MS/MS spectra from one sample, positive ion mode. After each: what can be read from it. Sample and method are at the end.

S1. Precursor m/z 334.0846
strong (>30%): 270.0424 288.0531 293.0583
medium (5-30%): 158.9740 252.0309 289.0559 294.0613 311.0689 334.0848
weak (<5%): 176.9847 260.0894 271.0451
No annotation. Retention time: 244 s.

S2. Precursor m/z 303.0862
strong (>30%): 285.0759 [C16H13O5+ loss of H2O] 303.0854 [C16H15O6+ (precursor)]
medium (5-30%): 229.0861 [C14H13O3+ loss of C2H2O3] 231.0653 [C13H11O4+ loss of C3H4O2] 257.0444 [C14H9O5+ loss of C2H6O] 257.0807 [C15H13O4+ loss of CH2O2]
weak (<5%): 113.0598 [C6H9O2+ loss of C10H6O4] 203.0704 [C12H11O3+ loss of C4H4O3] 213.0910 [C14H13O2+ loss of C2H2O4] 232.0687 241.0858 [C15H13O3+ loss of CH2O3] 259.0961 [C15H15O4+ loss of CO2] 275.0556 [C14H11O6+ loss of C2H4] 286.0793
Likely formula C16H14O6 ([M+H]+, ion C16H15O6+). (p = 0.98). Retention time: 245 s.

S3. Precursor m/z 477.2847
strong (>30%): 423.2530 [C27H35O4+ loss of 3 H2O] 441.2634 [C27H37O5+ loss of 2 H2O] 459.2741 [C27H39O6+ loss of H2O] 477.2857 [C27H41O7+ (precursor)]
medium (5-30%): 85.0632 113.0579 123.0785 281.1540 309.1847 311.2007 [C21H27O2+ loss of C6H14O5] 327.1954 [C21H27O3+ loss of C6H14O4] 335.2007 405.2423 [C27H33O3+ loss of H8O4] 442.2668
Ion formula C27H41O7+; adduct and structure open. (p = 1.00). Retention time: 245 s.

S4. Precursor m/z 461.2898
strong (>30%): 407.2583 [C27H35O3+ loss of 3 H2O] 425.2687 [C27H37O4+ loss of 2 H2O] 443.2793 [C27H39O5+ loss of H2O] 461.2902 [C27H41O6+ (precursor)]
medium (5-30%): 85.0649 [C5H9O+] 113.0598 [C6H9O2+] 123.0806 [C8H11O+] 283.1700 [C19H23O2+ loss of C8H18O4] 295.2056 [C21H27O+ loss of C6H14O5] 311.2007 [C21H27O2+ loss of C6H14O4] 337.2160 389.2476 [C27H33O2+ loss of H8O4] 408.2617 426.2722
Ion formula C27H41O6+; adduct and structure open. (p = 0.98). Retention time: 250 s.

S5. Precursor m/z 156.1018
strong (>30%): 128.1071 [C7H14NO+ loss of CO] 156.1021 [C8H14NO2+ (precursor)]
medium (5-30%): 58.0655 [C3H8N+ loss of C5H6O2] 69.0700 [C5H9+ loss of C3H5NO2] 83.0128 [C4H3O2+ loss of C4H11N] 83.0856 [C6H11+ loss of C2H3NO2] 86.0965 [C5H12N+ loss of C3H2O2] 97.0285 [C5H5O2+ loss of C3H9N] 97.0649 [C6H9O+ loss of C2H5NO] 100.0394 [C4H6NO2+ loss of C4H8] 109.0285 111.0805 [C7H11O+ loss of CH3NO] 138.0270 139.0755 [C8H11O2+ loss of NH3]
Ion formula C8H14NO2+; adduct and structure open. (p = 1.00). Retention time: 250 s.

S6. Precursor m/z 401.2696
strong (>30%): 81.0700 [C6H9+] 93.0700 [C7H9+] 95.0856 [C7H11+] 105.0700 [C8H9+] 107.0857 [C8H11+] 109.1013 [C8H13+] 119.0857 [C9H11+] 121.1013 [C9H13+] 133.1013 [C10H13+] 147.1170 [C11H15+] 159.1171 [C12H15+] 365.2478 383.2586 401.2691 [C25H37O4+ (precursor)]
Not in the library, but it fragments like a known compound (COC(=O)C1(C)CCC2(C)CCC3(C)C(=C2C1)CC(=O)C1C2(C)CCC(O)C(C)(C)C2CCC13C) offset by -84.0939 = -C6H12. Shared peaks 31, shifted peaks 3. So [M+H]+ of C25H36O4. Treat the relationship as a lead only. Retention time: 251 s.

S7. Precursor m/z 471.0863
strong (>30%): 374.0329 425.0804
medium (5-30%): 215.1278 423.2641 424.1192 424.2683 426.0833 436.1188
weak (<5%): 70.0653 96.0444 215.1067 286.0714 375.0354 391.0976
No annotation. Retention time: 251 s.

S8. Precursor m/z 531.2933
strong (>30%): 499.2668 [C27H40NaO7+ loss of CH4O] 531.2933 [C28H44NaO8+ (precursor)]
weak (<5%): 95.0450 138.0630 153.0500 225.1096 404.2127 455.2340 481.2561 500.2704
Likely formula C28H44O8 ([M+Na]+, ion C28H44NaO8+). (p = 0.99). Retention time: 252 s.

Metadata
Species: Alternaria
Instrument: Q Exactive
Preparation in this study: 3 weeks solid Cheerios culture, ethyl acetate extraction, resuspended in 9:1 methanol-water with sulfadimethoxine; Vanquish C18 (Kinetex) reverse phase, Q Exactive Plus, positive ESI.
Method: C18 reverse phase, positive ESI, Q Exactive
Time: 3 weeks
Extract: ethyl acetate
Material: fungal culture extract
Data set: Chemical and Genetic Fungal Diversity
